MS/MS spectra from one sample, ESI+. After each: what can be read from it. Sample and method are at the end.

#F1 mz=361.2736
301.2171	74	C20H29O2+
217.1589	107	C15H21O+
205.1223	153	C13H17O2+
203.1432	154	C14H19O+
187.1116	285	C13H15O+
185.1324	223	C14H17+
169.1011	271	C13H13+
161.0963	151	C11H13O+
159.1167	97	C12H15+
157.1011	107	C12H13+
151.1118	295	C10H15O+
145.1012	184	C11H13+
143.0856	183	C11H11+
141.1273	72	C9H17O+
141.0699	81	C11H9+
133.1014	89	C10H13+
131.0856	140	C10H11+
129.0701	119	C10H9+
121.1014	71	C9H13+
121.0648	66	C8H9O+
119.0857	290	C9H11+
117.0701	269	C9H9+
109.1016	77	C8H13+
107.0858	74	C8H11+
105.0702	164	C8H9+
99.0808	691	C6H11O+
95.0860	125	C7H11+
93.0703	188	C7H9+
91.0547	217	C7H7+
81.0704	189	C6H9+
79.0548	129	C6H7+
71.0861	999	C5H11+
69.0705	88	C5H9+
67.0549	183	C5H7+
57.0705	72	C4H9+
55.0549	62	C4H7+
What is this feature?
The ion is C23H37O3+. Retention 12.6 min.

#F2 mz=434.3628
123.1168	37
121.1012	27
111.1171	36
110.1046	27
109.1015	90	C8H13+
107.0861	22
98.1048	24
97.1016	96	C7H13+
96.0893	46
95.0859	162	C7H11+
93.0703	25
85.1019	21
84.0895	32
83.0860	110	C6H11+
82.0738	35
81.0704	147	C6H9+
74.0970	999
71.0861	53	C5H11+
71.0497	78	C4H7O+
70.0739	31
69.0705	156	C5H9+
67.0548	100	C5H7+
57.0706	173	C4H9+
55.0549	88	C4H7+
Identity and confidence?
The ion is C27H48NO3+. Retention 12.6 min.

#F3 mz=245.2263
245.2263	999	C18H29+ (precursor)
227.1424	18
203.1793	118	C15H23+
202.1711	19
189.1638	331	C14H21+
185.1323	20
177.1636	30	C13H21+
175.1482	362	C13H19+
163.1482	267	C12H19+
161.1325	255	C12H17+
151.1482	30	C11H19+
149.1326	219	C11H17+
147.1168	197	C11H15+
145.1010	29	C11H13+
137.1325	105	C10H17+
135.1169	212	C10H15+
133.1013	227	C10H13+
131.0855	24	C10H11+
123.1170	181	C9H15+
121.1013	229	C9H13+
119.0858	197	C9H11+
109.1015	261	C8H13+
107.0858	231	C8H11+
105.0703	165	C8H9+
97.1016	58	C7H13+
95.0860	330	C7H11+
93.0704	114	C7H9+
91.0546	77	C7H7+
83.0861	107	C6H11+
81.0704	228	C6H9+
79.0548	42	C6H7+
71.0860	24	C5H11+
69.0705	157	C5H9+
67.0549	84	C5H7+
57.0705	94	C4H9+
55.0549	51	C4H7+
Which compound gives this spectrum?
The ion is C18H29+. Retention 12.6 min.

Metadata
Organism or sample type: Rivularia sp.
Mass spectrometer: Q Exactive HF
Sample metadata: material: cyanobacterial biofilm crude extract
Study: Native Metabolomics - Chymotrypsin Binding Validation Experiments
